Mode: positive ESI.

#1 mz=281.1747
95.049 : 85 C6H7O+ loss of C10H18O3
95.085 : 33 C7H11+ loss of C9H14O4
107.085 : 36 C8H11+ loss of C8H14O4
109.065 : 34 C7H9O+ loss of C9H16O3
111.044 : 40 C6H7O2+ loss of C10H18O2
119.085 : 36 C9H11+ loss of C7H14O4
121.101 : 40
123.080 : 59
133.101 : 58 C10H13+ loss of C6H12O4
135.080 : 31 C9H11O+ loss of C7H14O3
137.096 : 29 C9H13O+ loss of C7H12O3
147.080 : 30 C10H11O+ loss of C6H14O3
147.117 : 36 C11H15+ loss of C5H10O4
149.096 : 32 C10H13O+ loss of C6H12O3
151.075 : 32 C9H11O2+ loss of C7H14O2
153.055 : 34 C8H9O3+ loss of C8H16O
161.096 : 58 C11H13O+ loss of C5H12O3
163.112 : 28 C11H15O+ loss of C5H10O3
175.112 : 56 C12H15O+ loss of C4H10O3
177.127 : 33 C12H17O+ loss of C4H8O3
189.091 : 53
189.127 : 44 C13H17O+ loss of C3H8O3
193.122 : 40 C12H17O2+ loss of C4H8O2
202.078 : 42
203.107 : 58 C13H15O2+ loss of C3H10O2
203.143 : 50 C14H19O+ loss of C2H6O3
207.102 : 34 C12H15O3+ loss of C4H10O
207.138 : 54 C13H19O2+ loss of C3H6O2
221.117 : 79 C13H17O3+ loss of C3H8O
231.138 : 50 C15H19O2+ loss of CH6O2
235.133 : 40 C14H19O3+ loss of C2H6O
249.112 : 59
249.148 : 63 C15H21O3+ loss of CH4O
263.128 : 36
263.164 : 68 C16H23O3+ loss of H2O
281.173 : 100 precursor
ID: Ion formula C16H25O4+; adduct and structure open. tR 445 s.

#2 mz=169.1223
43.018 : 12 C2H3O+ loss of C8H14O
55.018 : 14 C3H3O+ loss of C7H14O
55.054 : 9 C4H7+ loss of C6H10O2
57.034 : 3
57.070 : 13 C4H9+ loss of C6H8O2
67.054 : 15 C5H7+ loss of C5H10O2
69.033 : 2
69.070 : 16 C5H9+ loss of C5H8O2
71.049 : 8 C4H7O+ loss of C6H10O
79.054 : 5 C6H7+ loss of C4H10O2
81.070 : 67 C6H9+ loss of C4H8O2
83.049 : 14 C5H7O+ loss of C5H10O
85.028 : 3
85.065 : 15 C5H9O+ loss of C5H8O
91.054 : 4
93.070 : 5 C7H9+ loss of C3H8O2
95.049 : 20 C6H7O+ loss of C4H10O
95.085 : 17 C7H11+ loss of C3H6O2
97.065 : 4
99.044 : 3
99.080 : 6 C6H11O+ loss of C4H6O
105.070 : 4 C8H9+ loss of C2H8O2
107.085 : 11 C8H11+ loss of C2H6O2
109.065 : 100 C7H9O+ loss of C3H8O
109.101 : 30 C8H13+ loss of C2H4O2
111.044 : 14 C6H7O2+ loss of C4H10
111.080 : 3
113.060 : 7 C6H9O2+ loss of C4H8
123.080 : 36
123.117 : 19 C9H15+ loss of CH2O2
127.075 : 10 C7H11O2+ loss of C3H6
133.101 : 7 C10H13+ loss of 2 H2O
141.091 : 7 C8H13O2+ loss of C2H4
151.075 : 4
151.112 : 25 C10H15O+ loss of H2O
169.122 : 44 precursor
ID: Ion formula C10H17O2+; adduct and structure open. tR 443 s.

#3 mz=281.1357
81.070 : 2 C6H9+
93.070 : 2 C7H9+ loss of C6H13NaO5
95.049 : 25 C6H7O+ loss of C7H15NaO4
95.085 : 3 C7H11+ loss of C6H11NaO5
97.065 : 4 C6H9O+ loss of C7H13NaO4
99.044 : 2 C5H7O2+ loss of C8H15NaO3
107.086 : 2 C8H11+ loss of C5H11NaO5
109.065 : 2 C7H9O+ loss of C6H13NaO4
113.060 : 3 C6H9O2+ loss of C7H13NaO3
121.101 : 3
123.080 : 4
129.054 : 2 C6H9O3+ loss of C7H13NaO2
133.101 : 3 C10H13+ loss of C3H9NaO5
145.101 : 2 C11H13+ loss of C2H9NaO5
147.080 : 2 C10H11O+ loss of C3H11NaO4
147.117 : 3 C11H15+ loss of C2H7NaO5
149.096 : 3 C10H13O+ loss of C3H9NaO4
151.075 : 5 C9H11O2+ loss of C4H11NaO3
153.055 : 23 C8H9O3+ loss of C5H13NaO2
161.096 : 3 C11H13O+ loss of C2H9NaO4
175.112 : 3 C12H15O+ loss of CH7NaO4
177.127 : 3 C12H17O+ loss of CH5NaO4
189.091 : 3 C12H13O2+ loss of CH9NaO3
189.127 : 8 C13H17O+ loss of H5NaO4
191.107 : 5 C12H15O2+ loss of CH7NaO3
202.078 : 13
203.107 : 3 C13H15O2+ loss of H7NaO3
203.143 : 3
205.122 : 3 C13H17O2+ loss of H5NaO3
207.102 : 3 C12H15O3+ loss of CH7NaO2
221.117 : 9 C13H17O3+ loss of H5NaO2
231.138 : 5
249.112 : 9
249.148 : 4
263.164 : 4
281.136 : 100 precursor
ID: Ion formula C13H22NaO5+; adduct and structure open. This ion alone may not settle the call. tR 443 s.

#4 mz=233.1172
81.070 : 6 C6H9+ loss of C8H8O3
95.085 : 7 C7H11+ loss of C7H6O3
105.070 : 8 C8H9+ loss of C6H8O3
107.085 : 7 C8H11+ loss of C6H6O3
119.085 : 9 C9H11+ loss of C5H6O3
121.065 : 6 C8H9O+ loss of C6H8O2
123.080 : 9
131.086 : 12 C10H11+ loss of C4H6O3
133.101 : 7 C10H13+ loss of C4H4O3
145.065 : 7 C10H9O+ loss of C4H8O2
145.101 : 25 C11H13+ loss of C3H4O3
149.096 : 7 C10H13O+ loss of C4H4O2
159.044 : 7 C10H7O2+ loss of C4H10O
159.080 : 14 C11H11O+ loss of C3H6O2
159.117 : 21 C12H15+ loss of C2H2O3
161.096 : 7 C11H13O+ loss of C3H4O2
163.075 : 6 C10H11O2+ loss of C4H6O
163.112 : 6 C11H15O+ loss of C3H2O2
173.060 : 12 C11H9O2+ loss of C3H8O
173.096 : 42 C12H13O+ loss of C2H4O2
173.132 : 25
175.075 : 7 C11H11O2+ loss of C3H6O
175.112 : 11 C12H15O+ loss of C2H2O2
177.091 : 6 C11H13O2+ loss of C3H4O
187.112 : 20 C13H15O+ loss of CH2O2
187.148 : 11
189.091 : 6 C12H13O2+ loss of C2H4O
191.107 : 15 C12H15O2+ loss of C2H2O
191.143 : 7
201.054 : 6
201.091 : 12 C13H13O2+ loss of CH4O
202.078 : 20
205.122 : 15 C13H17O2+ loss of CO
215.107 : 26 C14H15O2+ loss of H2O
215.143 : 11
233.117 : 100 precursor
ID: Ion formula C14H17O3+; adduct and structure open. tR 446 s.

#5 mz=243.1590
57.034 : 32 C3H5O+ loss of C10H18O3
69.070 : 5 C5H9+ loss of C8H14O4
81.070 : 9 C6H9+ loss of C7H14O4
85.065 : 6 C5H9O+ loss of C8H14O3
91.054 : 13 C7H7+ loss of C6H16O4
93.070 : 25 C7H9+ loss of C6H14O4
95.049 : 24 C6H7O+ loss of C7H16O3
95.086 : 7 C7H11+ loss of C6H12O4
97.065 : 9 C6H9O+ loss of C7H14O3
105.070 : 10 C8H9+ loss of C5H14O4
107.085 : 17 C8H11+ loss of C5H12O4
109.065 : 24 C7H9O+ loss of C6H14O3
109.101 : 9 C8H13+ loss of C5H10O4
113.060 : 37 C6H9O2+ loss of C7H14O2
119.085 : 8 C9H11+ loss of C4H12O4
121.101 : 5
123.080 : 8
123.117 : 6 C9H15+ loss of C4H8O4
133.101 : 18 C10H13+ loss of C3H10O4
137.096 : 14 C9H13O+ loss of C4H10O3
147.117 : 44 C11H15+ loss of C2H8O4
151.075 : 5
151.112 : 30 C10H15O+ loss of C3H8O3
155.070 : 5 C8H11O3+ loss of C5H12O
161.096 : 5
165.091 : 6 C10H13O2+ loss of C3H10O2
165.127 : 100 C11H17O+ loss of C2H6O3
169.086 : 5 C9H13O3+ loss of C4H10O
179.107 : 34
183.102 : 7 C10H15O3+ loss of C3H8O
183.117 : 4
193.122 : 75 C12H17O2+ loss of CH6O2
202.078 : 9
211.133 : 17 C12H19O3+ loss of CH4O
225.149 : 15 C13H21O3+ loss of H2O
243.159 : 8 precursor
ID: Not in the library, but it fragments like Methyl jasmonate (CCC=CCC1C(=O)CCC1CC(=O)OC) offset by +18.0106 = +H2O. That gives C13H23O4+. Treat the relationship as a lead only. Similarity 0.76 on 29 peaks. tR 437 s.

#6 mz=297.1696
93.070 : 18 C7H9+
95.085 : 20 C7H11+
107.085 : 23 C8H11+ loss of C8H14O5
109.065 : 19 C7H9O+ loss of C9H16O4
109.101 : 19 C8H13+ loss of C8H12O5
111.044 : 17 C6H7O2+ loss of C10H18O3
121.101 : 24
123.080 : 22
133.101 : 17 C10H13+ loss of C6H12O5
135.080 : 17 C9H11O+ loss of C7H14O4
135.117 : 15 C10H15+ loss of C6H10O5
137.096 : 17 C9H13O+ loss of C7H12O4
145.101 : 18 C11H13+ loss of C5H12O5
149.096 : 17 C10H13O+ loss of C6H12O4
159.080 : 14 C11H11O+ loss of C5H14O4
159.117 : 16 C12H15+ loss of C4H10O5
163.075 : 17 C10H11O2+ loss of C6H14O3
163.112 : 14 C11H15O+ loss of C5H10O4
177.091 : 26 C11H13O2+ loss of C5H12O3
177.127 : 16 C12H17O+ loss of C4H8O4
187.112 : 24 C13H15O+ loss of C3H10O4
189.091 : 16
191.107 : 21 C12H15O2+ loss of C4H10O3
202.078 : 25
205.086 : 29
205.122 : 38 C13H17O2+ loss of C3H8O3
219.102 : 23 C13H15O3+ loss of C3H10O2
219.138 : 23 C14H19O2+ loss of C2H6O3
233.117 : 100 C14H17O3+ loss of C2H8O2
237.112 : 24 C13H17O4+ loss of C3H8O
237.148 : 22 C14H21O3+ loss of C2H4O2
247.133 : 20 C15H19O3+ loss of CH6O2
265.107 : 18
265.143 : 35 C15H21O4+ loss of CH4O
279.159 : 18 C16H23O4+ loss of H2O
297.168 : 32 precursor
ID: Likely formula C16H24O5 ([M+H]+, ion C16H25O5+). tR 446 s.

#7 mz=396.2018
80.050 : 18 C5H6N+
95.085 : 74 C7H11+
97.065 : 24 C6H9O+
99.044 : 22 C5H7O2+
122.060 : 17 C7H8NO+
123.080 : 19
140.071 : 21 C7H10NO2+
145.101 : 32 C11H13+
155.107 : 21 C9H15O2+
157.101 : 24 C12H13+
173.096 : 18 C12H13O+
182.081 : 20 C9H12NO3+
185.096 : 17 C13H13O+
201.091 : 34 C13H13O2+ loss of C7H17NO5
202.078 : 67
202.123 : 19 C13H16NO+ loss of C7H14O6
205.122 : 26 C13H17O2+ loss of C7H13NO5
217.122 : 33 C14H17O2+ loss of C6H13NO5
233.117 : 15 C14H17O3+ loss of C6H13NO4
234.149 : 23 C14H20NO2+ loss of C6H10O5
244.133 : 15 C15H18NO2+ loss of C5H12O5
245.117 : 34 C15H17O3+ loss of C5H13NO4
262.144 : 69 C15H20NO3+ loss of C5H10O4
276.159 : 100 C16H22NO3+ loss of C4H8O4
277.143 : 18 C16H21O4+ loss of C4H9NO3
294.170 : 45 C16H24NO4+ loss of C4H6O3
301.143 : 23 C18H21O4+ loss of C2H9NO3
319.154 : 22 C18H23O5+ loss of C2H7NO2
329.138 : 16 C19H21O5+ loss of CH9NO2
336.181 : 94 C18H26NO5+ loss of C2H4O2
347.149 : 30 C19H23O6+ loss of CH7NO
354.191 : 18 C18H28NO6+ loss of C2H2O
361.165 : 25 C20H25O6+ loss of H2O + NH3
364.264 : 26
379.176 : 34 C20H27O7+ loss of NH3
396.201 : 20 precursor
ID: Ion formula C20H30NO7+; adduct and structure open. Class: Carboxylic acids and derivatives. tR 449 s.

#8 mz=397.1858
81.070 : 24 C6H9+
95.085 : 28 C7H11+
97.065 : 33 C6H9O+
107.085 : 30 C8H11+
109.065 : 28 C7H9O+
113.060 : 23 C6H9O2+
119.085 : 23 C9H11+
123.080 : 30
125.096 : 24 C8H13O+
161.096 : 23 C11H13O+
169.086 : 22 C9H13O3+
173.096 : 23 C12H13O+
189.091 : 24 C12H13O2+
199.112 : 23 C14H15O+ loss of C6H14O7
201.091 : 27 C13H13O2+ loss of C7H16O6
202.078 : 100
203.107 : 26 C13H15O2+ loss of C7H14O6
217.086 : 22 C13H13O3+ loss of C7H16O5
227.107 : 25
231.101 : 28 C14H15O3+ loss of C6H14O5
231.138 : 23 C15H19O2+ loss of C5H10O6
233.117 : 24 C14H17O3+ loss of C6H12O5
241.122 : 30
245.117 : 27 C15H17O3+ loss of C5H12O5
259.096 : 23
259.133 : 39 C16H19O3+ loss of C4H10O5
273.112 : 26
273.149 : 28 C17H21O3+ loss of C3H8O5
287.091 : 23
287.128 : 41 C17H19O4+ loss of C3H10O4
301.144 : 33 C18H21O4+ loss of C2H8O4
305.139 : 32 C17H21O5+ loss of C3H8O3
319.154 : 48 C18H23O5+ loss of C2H6O3
347.149 : 28 C19H23O6+ loss of CH6O2
365.160 : 36 C19H25O7+ loss of CH4O
397.183 : 75 precursor
ID: Likely formula C20H28O8 ([M+H]+, ion C20H29O8+). tR 440 s.

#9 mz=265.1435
95.085 : 6 C7H11+ loss of C8H10O4
107.085 : 6 C8H11+ loss of C7H10O4
109.065 : 7 C7H9O+ loss of C8H12O3
109.101 : 5 C8H13+ loss of C7H8O4
111.080 : 6 C7H11O+ loss of C8H10O3
119.085 : 8 C9H11+ loss of C6H10O4
121.065 : 6 C8H9O+ loss of C7H12O3
121.101 : 6
123.080 : 8
131.085 : 6 C10H11+ loss of C5H10O4
133.101 : 7 C10H13+ loss of C5H8O4
135.080 : 8 C9H11O+ loss of C6H10O3
145.101 : 9 C11H13+ loss of C4H8O4
149.060 : 6 C9H9O2+ loss of C6H12O2
149.096 : 7 C10H13O+ loss of C5H8O3
159.080 : 7 C11H11O+ loss of C4H10O3
159.117 : 16 C12H15+ loss of C3H6O4
161.096 : 12 C11H13O+ loss of C4H8O3
163.075 : 9 C10H11O2+ loss of C5H10O2
163.112 : 9 C11H15O+ loss of C4H6O3
173.096 : 8 C12H13O+ loss of C3H8O3
177.091 : 9 C11H13O2+ loss of C4H8O2
177.127 : 11 C12H17O+ loss of C3H4O3
187.112 : 25 C13H15O+ loss of C2H6O3
189.091 : 23 C12H13O2+ loss of C3H8O2
191.107 : 15 C12H15O2+ loss of C3H6O2
202.078 : 16
205.086 : 10 C12H13O3+ loss of C3H8O
205.122 : 50 C13H17O2+ loss of C2H4O2
207.102 : 6 C12H15O3+ loss of C3H6O
215.107 : 9 C14H15O2+ loss of CH6O2
219.138 : 13 C14H19O2+ loss of CH2O2
233.117 : 100 C14H17O3+ loss of CH4O
247.133 : 12 C15H19O3+ loss of H2O
247.169 : 7
265.142 : 46 precursor
ID: Ion formula C15H21O4+; adduct and structure open. tR 445 s.

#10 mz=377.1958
95.085 : 11 C7H11+
123.080 : 20
137.096 : 14 C9H13O+
138.104 : 16
165.055 : 33 C9H9O3+
202.078 : 38
207.065 : 20 C11H11O4+ loss of C10H18O2
211.112 : 12 C15H15O+ loss of C6H14O5
215.107 : 14 C14H15O2+ loss of C7H14O4
229.122 : 16 C15H17O2+ loss of C6H12O4
239.107 : 17
239.143 : 12 C17H19O+ loss of C4H10O5
243.102 : 13 C15H15O3+ loss of C6H14O3
243.138 : 14 C16H19O2+ loss of C5H10O4
253.122 : 13
257.117 : 19 C16H17O3+ loss of C5H12O3
257.154 : 17 C17H21O2+ loss of C4H8O4
267.138 : 12 C18H19O2+ loss of C3H10O4
271.133 : 18 C17H19O3+ loss of C4H10O3
271.169 : 12 C18H23O2+ loss of C3H6O4
281.153 : 12 C19H21O2+ loss of C2H8O4
285.112 : 14
285.149 : 21 C18H21O3+ loss of C3H8O3
299.128 : 17 C18H19O4+ loss of C3H10O2
299.164 : 24 C19H23O3+ loss of C2H6O3
303.159 : 23 C18H23O4+ loss of C3H6O2
313.180 : 12 C20H25O3+ loss of CH2O2 + H2O
317.138 : 24 C18H21O5+ loss of C3H8O
317.175 : 18 C19H25O4+ loss of C2H4O2
327.159 : 23 C20H23O4+ loss of CH6O2
331.191 : 15 C20H27O4+ loss of CH2O2
345.133 : 15
345.170 : 100 C20H25O5+ loss of CH4O
359.149 : 13
359.185 : 22 C21H27O5+ loss of H2O
377.194 : 70 precursor
ID: Likely formula C21H28O6 ([M+H]+, ion C21H29O6+). tR 445 s.

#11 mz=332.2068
93.070 : 3
95.085 : 4
97.065 : 4
101.060 : 3
107.085 : 3
109.065 : 3
109.101 : 3
111.044 : 6 C6H7O2+
113.060 : 4 C6H9O2+
115.039 : 4
119.085 : 3
121.065 : 4
123.080 : 3
127.075 : 3
133.101 : 3
137.096 : 5 C9H13O+ loss of C7H17NO5
139.075 : 3
143.070 : 4 C7H11O3+ loss of C9H19NO3
145.101 : 3
149.060 : 4
151.112 : 6 C10H15O+ loss of C6H15NO5
159.117 : 10 C12H15+ loss of C4H15NO6
169.086 : 4
169.101 : 4 C13H13+ loss of C3H17NO6
187.112 : 18 C13H15O+ loss of C3H15NO5
191.107 : 3
202.078 : 12
205.122 : 37 C13H17O2+ loss of C3H13NO4
215.107 : 11 C14H15O2+ loss of C2H15NO4
223.133 : 4 C13H19O3+ loss of C3H11NO3
233.117 : 100 C14H17O3+ loss of C2H13NO3
237.148 : 6 C14H21O3+ loss of C2H9NO3
251.128 : 26 C14H19O4+ loss of C2H11NO2
265.143 : 66 C15H21O4+ loss of CH9NO2
283.154 : 4 C15H23O5+ loss of CH7NO
297.170 : 6 C16H25O5+ loss of H2O + NH3
ID: Likely formula C16H26O6 ([M+NH4]+, ion C16H30NO6+). tR 445 s.

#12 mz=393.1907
93.070 : 16 C7H9+
95.085 : 17 C7H11+
97.065 : 17 C6H9O+
107.085 : 19 C8H11+
109.065 : 19 C7H9O+
123.080 : 20
199.112 : 18 C14H15O+ loss of C7H14O6
202.078 : 61
227.107 : 20 C15H15O2+ loss of C6H14O5
241.122 : 26 C16H17O2+ loss of C5H12O5
245.117 : 16 C15H17O3+ loss of C6H12O4
255.102 : 18
255.138 : 30 C17H19O2+ loss of C4H10O5
259.133 : 18 C16H19O3+ loss of C5H10O4
269.117 : 15
269.154 : 21 C18H21O2+ loss of C3H8O5
273.112 : 21 C16H17O4+ loss of C5H12O3
273.148 : 22 C17H21O3+ loss of C4H8O4
283.133 : 21 C18H19O3+ loss of C3H10O4
287.128 : 21 C17H19O4+ loss of C4H10O3
287.164 : 25 C18H23O3+ loss of C3H6O4
297.148 : 22 C19H21O3+ loss of C2H8O4
301.107 : 22
301.143 : 27 C18H21O4+ loss of C3H8O3
315.123 : 22 C18H19O5+ loss of C3H10O2
315.159 : 45 C19H23O4+ loss of C2H6O3
319.155 : 17 C18H23O5+ loss of C3H6O2
333.133 : 25 C18H21O6+ loss of C3H8O
333.170 : 30 C19H25O5+ loss of C2H4O2
343.154 : 28 C20H23O5+ loss of CH6O2
347.186 : 19 C20H27O5+ loss of CH2O2
357.170 : 18 C21H25O5+ loss of 2 H2O
361.128 : 16
361.165 : 29 C20H25O6+ loss of CH4O
375.180 : 37 C21H27O6+ loss of H2O
393.190 : 100 precursor
ID: Ion formula C21H29O7+; adduct and structure open. tR 444 s.

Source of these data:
Source given for the study: environmental samples
Preparation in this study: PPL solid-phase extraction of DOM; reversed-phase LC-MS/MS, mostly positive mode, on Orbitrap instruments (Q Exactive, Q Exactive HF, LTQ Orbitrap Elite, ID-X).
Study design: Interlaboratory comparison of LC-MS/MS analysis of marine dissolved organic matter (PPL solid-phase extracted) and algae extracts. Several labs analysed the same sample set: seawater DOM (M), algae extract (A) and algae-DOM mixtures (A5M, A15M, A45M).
Extract: PPL solid-phase extraction
Method: laboratory 19
Material: algae extract 15% in marine DOM
Project: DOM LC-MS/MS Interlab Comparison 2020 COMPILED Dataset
